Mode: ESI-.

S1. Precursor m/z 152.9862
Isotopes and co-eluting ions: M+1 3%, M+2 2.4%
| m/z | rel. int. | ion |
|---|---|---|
| 76.9699 | 127 | CHO2S- |
| 79.9571 | 355 |  |
| 96.9599 | 35 |  |
| 120.9602 | 985 | C2HO4S- |
| 152.9865 | 999 | precursor |
Call: Ion formula C3H5O5S-; adduct and structure open. Likely class: Organic sulfonic acids and derivatives. Confidence 1.00. Retention 382 s.

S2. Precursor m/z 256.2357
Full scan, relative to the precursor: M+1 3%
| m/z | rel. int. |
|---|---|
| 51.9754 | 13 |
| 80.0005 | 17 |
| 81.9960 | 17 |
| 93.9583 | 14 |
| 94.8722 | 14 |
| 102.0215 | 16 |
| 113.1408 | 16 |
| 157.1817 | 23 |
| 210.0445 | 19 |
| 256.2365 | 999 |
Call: Unassigned. Retention 429 s.

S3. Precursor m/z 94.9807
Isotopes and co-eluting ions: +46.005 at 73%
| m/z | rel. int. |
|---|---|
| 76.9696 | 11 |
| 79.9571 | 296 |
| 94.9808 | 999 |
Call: Ion CH3O3S-, likely [M-H]- of CH4O3S; structure open. Likely class: Organic sulfonic acids and derivatives. Confidence 0.99. Retention 459 s.
Possible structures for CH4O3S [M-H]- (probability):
Methanesulfonic acid, CS(=O)(=O)O 50%
methanesulfinoperoxoic acid, CS(=O)OO 11%
C=S(=O)(O)O 4%
other 35%

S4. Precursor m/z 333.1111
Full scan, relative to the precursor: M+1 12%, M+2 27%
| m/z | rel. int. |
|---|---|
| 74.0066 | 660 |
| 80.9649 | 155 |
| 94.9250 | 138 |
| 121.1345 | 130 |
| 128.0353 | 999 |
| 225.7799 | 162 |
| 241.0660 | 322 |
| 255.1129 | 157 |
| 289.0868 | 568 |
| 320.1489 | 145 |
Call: No annotation. Retention 494 s.

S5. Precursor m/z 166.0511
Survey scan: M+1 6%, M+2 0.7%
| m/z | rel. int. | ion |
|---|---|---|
| 79.9570 | 124 |  |
| 80.9649 | 33 |  |
| 106.9809 | 92 |  |
| 108.0456 | 419 | C6H6NO- |
| 136.0405 | 227 | C7H6NO2- |
| 138.0561 | 999 | C7H8NO2- |
| 148.0486 | 55 |  |
| 164.0354 | 37 |  |
| 166.0511 | 840 | precursor |
Call: Putatively Pyridoxal (C8H9NO3, [M-H]-): Cc1ncc(CO)c(C=O)c1O. (Organoheterocyclic compounds / Pyridines and derivatives). Retention 503 s.

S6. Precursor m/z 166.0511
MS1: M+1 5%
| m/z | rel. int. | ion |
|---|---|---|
| 79.9571 | 73 |  |
| 106.9810 | 49 |  |
| 108.0455 | 377 | C6H6NO- |
| 124.0073 | 32 |  |
| 136.0405 | 237 | C7H6NO2- |
| 138.0562 | 999 | C7H8NO2- |
| 148.0487 | 38 |  |
| 164.0354 | 41 |  |
| 166.0511 | 763 | precursor |
Call: Level 2: Pyridoxal | C8H9NO3 | [M-H]- | Cc1ncc(CO)c(C=O)c1O. Class: Organoheterocyclic compounds / Pyridines and derivatives. Retention 510 s.

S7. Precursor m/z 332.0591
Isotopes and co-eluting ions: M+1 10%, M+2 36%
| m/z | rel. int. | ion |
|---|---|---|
| 68.9417 | 113 |  |
| 123.1156 | 132 |  |
| 134.0474 | 999 | C5H4N5- deprotonated adenine |
| 180.0579 | 151 |  |
| 304.1576 | 169 |  |
Call: 5'-methylthioadenosine, CSCC1OC(n2cnc3c(N)ncnc32)C(O)C1O; C11H15N5O3S, [M+Cl]-. No standard was run. Confidence 0.90. Retention 513 s.
Possible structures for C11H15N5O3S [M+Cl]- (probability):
5'-methylthioadenosine, CSCC1OC(n2cnc3c(N)ncnc32)C(O)C1O 90%
other 10%

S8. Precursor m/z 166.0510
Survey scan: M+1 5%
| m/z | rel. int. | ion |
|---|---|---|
| 79.9571 | 55 |  |
| 108.0455 | 374 | C6H6NO- |
| 136.0404 | 269 | C7H6NO2- |
| 138.0562 | 999 | C7H8NO2- |
| 164.0355 | 45 |  |
| 166.0511 | 775 | precursor |
Call: [M-H]-, C8H9NO3, c1(C=O)c(CO)cnc(C)c1O, Pyridoxal [level 2]. Belongs to Pyridines and derivatives. Retention 518 s.

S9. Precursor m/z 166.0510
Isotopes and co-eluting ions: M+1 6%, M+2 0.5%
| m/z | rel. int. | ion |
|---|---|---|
| 79.9571 | 37 |  |
| 108.0455 | 381 | C6H6NO- |
| 121.9227 | 60 |  |
| 136.0405 | 233 | C7H6NO2- |
| 138.0562 | 999 | C7H8NO2- |
| 164.0355 | 42 |  |
| 166.0511 | 739 | precursor |
Call: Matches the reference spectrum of Pyridoxal. Formula C8H9NO3, ion [M-H]-, structure c1(C=O)c(CO)cnc(C)c1O. Retention 525 s.

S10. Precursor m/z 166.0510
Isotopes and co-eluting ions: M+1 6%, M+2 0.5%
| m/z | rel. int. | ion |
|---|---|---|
| 108.0455 | 410 | C6H6NO- |
| 136.0405 | 239 | C7H6NO2- |
| 138.0561 | 999 | C7H8NO2- |
| 164.0355 | 37 |  |
| 166.0511 | 793 | precursor |
Call: Pyridoxal, C8H9NO3, [M-H]-, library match (level 2). SMILES Cc1ncc(CO)c(C=O)c1O. Compound class: Organoheterocyclic compounds > Pyridines and derivatives. Retention 532 s.

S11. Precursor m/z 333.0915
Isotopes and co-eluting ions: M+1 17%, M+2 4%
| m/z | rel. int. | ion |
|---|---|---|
| 74.0066 | 999 | C2H4NS- |
| 192.0490 | 293 | C10H10NOS- |
Call: Putatively Penicillin G (C16H18N2O4S, [M-H]-): CC1(C)SC2C(NC(=O)Cc3ccccc3)C(=O)N2C1C(=O)O. Compound class: Carboxylic acids and derivatives. Retention 538 s.

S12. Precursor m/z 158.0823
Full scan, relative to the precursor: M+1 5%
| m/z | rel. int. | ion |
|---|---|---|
| 58.0293 | 366 | C2H4NO- |
| 98.0247 | 999 | C4H4NO2- |
| 110.0247 | 167 | C5H4NO2- |
| 116.0717 | 293 | C5H10NO2- |
| 116.9286 | 36 |  |
| 123.9021 | 46 |  |
| 128.0353 | 137 | C5H6NO3- |
| 128.0506 | 44 |  |
| 130.0662 | 38 |  |
| 158.0824 | 464 | precursor |
Call: Ion C7H12NO3-, likely [M-H]- of C7H13NO3; structure open. Confidence 0.97. Retention 541 s.

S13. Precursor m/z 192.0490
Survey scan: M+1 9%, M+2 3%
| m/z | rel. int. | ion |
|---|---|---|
| 71.9910 | 46 | C2H2NS- |
| 74.0066 | 999 | C2H4NS- |
Call: Ion C10H10NOS-, likely [M-H]- of C10H11NOS; structure open. Likely class: Benzene and substituted derivatives. Confidence 0.97. Retention 542 s.
Possible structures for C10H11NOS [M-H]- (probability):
N-ethanethioyl-2-phenylacetamide, CC(=S)NC(=O)Cc1ccccc1 20%
O=C(Cc1ccccc1)NC=CS (in silico) 10%
other 70%

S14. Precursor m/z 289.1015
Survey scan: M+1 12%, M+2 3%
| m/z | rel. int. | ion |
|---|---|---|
| 74.0066 | 999 | C2H4NS- |
| 128.0540 | 33 |  |
| 171.0599 | 426 | C7H11N2OS- |
| 192.0490 | 226 | C10H10NOS- |
Call: Ion C15H17N2O2S-, likely [M-H]- of C15H18N2O2S; structure open. Confidence 0.99. Retention 543 s.
Possible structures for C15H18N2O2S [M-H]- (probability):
CC1(C)CN2C(=O)C(NC(=O)Cc3ccccc3)C2S1 (in silico) 20%
other 80%

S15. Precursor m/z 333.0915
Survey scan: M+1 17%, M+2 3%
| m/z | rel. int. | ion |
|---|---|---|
| 71.9910 | 31 | C2H2NS- |
| 74.0066 | 999 | C2H4NS- |
| 171.0598 | 37 | C7H11N2OS- |
| 192.0490 | 302 | C10H10NOS- |
Call: Penicillin G, C16H18N2O4S, [M-H]-, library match (level 2). SMILES C(=O)(Cc1ccccc1)NC1C(=O)N2C1SC(C)(C)C2C(=O)O. Retention 544 s.

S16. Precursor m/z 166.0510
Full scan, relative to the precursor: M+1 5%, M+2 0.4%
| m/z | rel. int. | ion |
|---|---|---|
| 108.0455 | 418 | C6H6NO- |
| 136.0405 | 193 | C7H6NO2- |
| 138.0561 | 999 | C7H8NO2- |
| 166.0511 | 776 | precursor |
Call: [M-H]- of Pyridoxal (C8H9NO3); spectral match. Cc1ncc(CO)c(C=O)c1O Regioisomers cannot be ruled out by MS2. Belongs to Organoheterocyclic compounds / Pyridines and derivatives. Retention 546 s.

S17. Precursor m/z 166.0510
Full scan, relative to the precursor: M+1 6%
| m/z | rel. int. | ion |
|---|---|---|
| 108.0456 | 417 | C6H6NO- |
| 136.0405 | 244 | C7H6NO2- |
| 138.0562 | 999 | C7H8NO2- |
| 164.0355 | 41 |  |
| 166.0511 | 746 | precursor |
Call: C8H9NO3, seen as [M-H]-. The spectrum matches Pyridoxal, Cc1ncc(CO)c(C=O)c1O (MSI level 2). Class: Organoheterocyclic compounds / Pyridines and derivatives. Retention 554 s.

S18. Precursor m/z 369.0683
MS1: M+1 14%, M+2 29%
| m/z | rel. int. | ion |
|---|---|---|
| 74.0066 | 831 | C2H4NS- |
| 192.0490 | 999 | C10H10NOS- |
| 230.0695 | 33 |  |
| 263.7141 | 33 |  |
| 265.2479 | 33 |  |
| 276.8766 | 35 |  |
| 309.7467 | 32 |  |
| 311.1678 | 37 |  |
| 318.9782 | 32 |  |
| 351.2882 | 44 |  |
Call: [M+Cl]- of C16H18N2O4S: Penicillin G, CC1(C)SC2C(NC(=O)Cc3ccccc3)C(=O)N2C1C(=O)O, or an isomer much like it. Confidence 0.91. Retention 554 s.
Possible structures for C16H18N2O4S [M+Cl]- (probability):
Penicillin G, CC1(C)SC2C(NC(=O)Cc3ccccc3)C(=O)N2C1C(=O)O 91%
other 9%

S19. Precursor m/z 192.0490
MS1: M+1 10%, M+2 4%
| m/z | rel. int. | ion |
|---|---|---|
| 71.9910 | 47 | C2H2NS- |
| 74.0066 | 999 | C2H4NS- |
Call: Ion C10H10NOS-, likely [M-H]- of C10H11NOS; structure open. Likely class: Benzene and substituted derivatives. Confidence 0.97. Retention 556 s.
Possible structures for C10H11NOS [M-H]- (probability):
N-ethanethioyl-2-phenylacetamide, CC(=S)NC(=O)Cc1ccccc1 20%
O=C(Cc1ccccc1)NC=CS (in silico) 10%
other 70%

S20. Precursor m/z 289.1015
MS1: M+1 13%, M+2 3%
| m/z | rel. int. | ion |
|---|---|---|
| 74.0066 | 999 | C2H4NS- |
| 171.0599 | 443 | C7H11N2OS- |
| 192.0491 | 217 | C10H10NOS- |
Call: Ion C15H17N2O2S-, likely [M-H]- of C15H18N2O2S; structure open. Confidence 0.99. Retention 557 s.
Possible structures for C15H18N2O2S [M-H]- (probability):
CC1(C)CN2C(=O)C(NC(=O)Cc3ccccc3)C2S1 (in silico) 20%
other 80%

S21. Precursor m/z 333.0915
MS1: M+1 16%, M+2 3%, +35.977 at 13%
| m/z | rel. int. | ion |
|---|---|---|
| 71.9910 | 37 |  |
| 74.0066 | 999 | C2H4NS- |
| 171.0599 | 33 |  |
| 192.0491 | 335 | C10H10NOS- |
| 255.1140 | 53 | C15H15N2O2- |
Call: [M-H]- of C16H18N2O4S: Penicillin G, CC1(C)SC2C(NC(=O)Cc3ccccc3)C(=O)N2C1C(=O)O, or an isomer much like it. Confidence 0.91. Retention 559 s.
Possible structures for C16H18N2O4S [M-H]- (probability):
Penicillin G, CC1(C)SC2C(NC(=O)Cc3ccccc3)C(=O)N2C1C(=O)O 91%
other 9%

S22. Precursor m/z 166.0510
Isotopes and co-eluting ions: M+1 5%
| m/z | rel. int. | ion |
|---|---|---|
| 108.0455 | 410 | C6H6NO- |
| 136.0405 | 284 | C7H6NO2- |
| 138.0562 | 999 | C7H8NO2- |
| 164.0355 | 39 |  |
| 166.0511 | 728 | precursor |
Call: C8H9NO3, seen as [M-H]-. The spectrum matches Pyridoxal, Cc1ncc(CO)c(C=O)c1O (MSI level 2). Class: Organoheterocyclic compounds / Pyridines and derivatives. Retention 561 s.

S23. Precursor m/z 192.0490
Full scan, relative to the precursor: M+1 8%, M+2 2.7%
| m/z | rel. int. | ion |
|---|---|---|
| 71.9910 | 43 | C2H2NS- |
| 74.0066 | 999 | C2H4NS- |
Call: Ion C10H10NOS-, likely [M-H]- of C10H11NOS; structure open. Likely class: Benzene and substituted derivatives. Confidence 0.97. Retention 565 s.
Possible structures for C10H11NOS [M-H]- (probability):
N-ethanethioyl-2-phenylacetamide, CC(=S)NC(=O)Cc1ccccc1 20%
O=C(Cc1ccccc1)NC=CS (in silico) 10%
other 70%

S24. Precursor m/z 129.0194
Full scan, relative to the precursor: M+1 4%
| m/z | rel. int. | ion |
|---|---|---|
| 85.0293 | 999 | C4H5O2- |
| 129.0195 | 137 | precursor |
Call: Ion C5H5O4-, likely [M-H]- of C5H6O4; structure open. Confidence 0.99. Retention 569 s.
Possible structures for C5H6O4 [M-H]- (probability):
Itaconic acid, C=C(CC(=O)O)C(=O)O 26%
3-hydroxy-4-oxopent-2-enoic acid, CC(=O)C(O)=CC(=O)O 4%
other 70%

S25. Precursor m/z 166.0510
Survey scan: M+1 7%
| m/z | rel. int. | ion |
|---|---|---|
| 79.9571 | 78 |  |
| 106.9808 | 31 |  |
| 108.0455 | 460 | C6H6NO- |
| 121.9229 | 37 |  |
| 136.0405 | 332 | C7H6NO2- |
| 138.0561 | 999 | C7H8NO2- |
| 164.0355 | 39 |  |
| 166.0511 | 733 | precursor |
Call: Level 2: Pyridoxal | C8H9NO3 | [M-H]- | Cc1ncc(CO)c(C=O)c1O. Retention 570 s.

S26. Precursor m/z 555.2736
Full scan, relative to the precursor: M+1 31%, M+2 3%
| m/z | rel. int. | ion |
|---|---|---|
| 59.0133 | 303 | C2H3O2- |
| 78.9587 | 246 | O3P- |
| 135.1178 | 41 | C10H15- |
| 152.9960 | 999 | C3H6O5P- |
| 171.0067 | 115 | C3H8O6P- |
| 227.0326 | 87 | C6H12O7P- |
| 229.1959 | 163 | C17H25- |
| 245.0434 | 159 | C6H14O8P- |
| 283.2430 | 598 | C21H31- |
| 327.2331 | 567 | C22H31O2- |
Call: LPG 22:6, C28H45O9P, [M-H]-; lysophosphatidylglycerol by its class-specific fragments. Double-bond position and branching are not determined. Retention 576 s.

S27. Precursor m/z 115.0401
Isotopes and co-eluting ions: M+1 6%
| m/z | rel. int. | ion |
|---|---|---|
| 69.0341 | 188 | C4H5O- |
| 71.0135 | 151 | C3H3O2- |
| 71.0498 | 403 | C4H7O- |
| 97.0295 | 35 | C5H5O2- |
| 113.0244 | 32 |  |
| 115.0401 | 999 | precursor |
Call: Ion formula C5H7O3-; adduct and structure open. Confidence 1.00. Retention 578 s.

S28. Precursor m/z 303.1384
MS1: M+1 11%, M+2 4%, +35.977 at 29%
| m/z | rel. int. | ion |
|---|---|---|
| 58.0293 | 43 | C2H4NO- |
| 98.0612 | 106 | C5H8NO- |
| 128.1082 | 36 |  |
| 130.0874 | 999 | C6H12NO2- |
| 169.1348 | 95 | C9H17N2O- |
| 172.0440 | 136 | C7H10NO2S- |
| 211.1454 | 147 | C11H19N2O2- |
| 217.1382 | 50 | C10H21N2OS- |
| 261.1277 | 61 | C11H21N2O3S- |
| 303.1386 | 182 | precursor |
Call: Ion C13H23N2O4S-, likely [M-H]- of C13H24N2O4S; structure open. Likely class: Carboxylic acids and derivatives. Confidence 1.00. Retention 579 s.
Possible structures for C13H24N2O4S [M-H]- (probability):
N-acetyl-methionyl-isoleucine, CCC(C)C(NC(=O)C(CCSC)NC(C)=O)C(=O)O 15%
N-acetyl-methionyl-leucine, CSCCC(NC(C)=O)C(=O)NC(CC(C)C)C(=O)O 11%
other 74%

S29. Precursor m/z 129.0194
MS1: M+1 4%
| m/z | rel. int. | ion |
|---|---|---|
| 57.9751 | 39 |  |
| 85.0293 | 999 | C4H5O2- |
| 102.0099 | 61 |  |
| 129.0197 | 128 | precursor |
Call: Ion C5H5O4-, likely [M-H]- of C5H6O4; structure open. Confidence 0.99. Retention 584 s.
Possible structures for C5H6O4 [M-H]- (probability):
Itaconic acid, C=C(CC(=O)O)C(=O)O 25%
3-hydroxy-4-oxopent-2-enoic acid, CC(=O)C(O)=CC(=O)O 4%
other 71%

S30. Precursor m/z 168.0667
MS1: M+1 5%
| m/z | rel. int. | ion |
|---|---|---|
| 108.0456 | 55 | C6H6NO- |
| 121.0534 | 38 |  |
| 122.0612 | 289 | C7H8NO- |
| 132.8680 | 130 |  |
| 138.0562 | 165 | C7H8NO2- |
| 150.0562 | 999 | C8H8NO2- |
| 166.0511 | 242 |  |
| 168.0668 | 327 | precursor |
Call: Putatively pyridoxine (C8H11NO3, [M-H]-): Cc1ncc(CO)c(CO)c1O A positional isomer or stereoisomer could give the same spectrum. Retention 584 s.

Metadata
Organism: Mus musculus
Mass spectrometer: Thermo Exactive Plus Orbitrap
Sample: material: bone marrow-derived macrophages; genotype: wild type; time: 9 h; treatment: cystine starvation; method: HILIC, negative mode; chromatography: HILIC; XBridge BEH Amide (150 x 2.1mm, 2.5um)
Title: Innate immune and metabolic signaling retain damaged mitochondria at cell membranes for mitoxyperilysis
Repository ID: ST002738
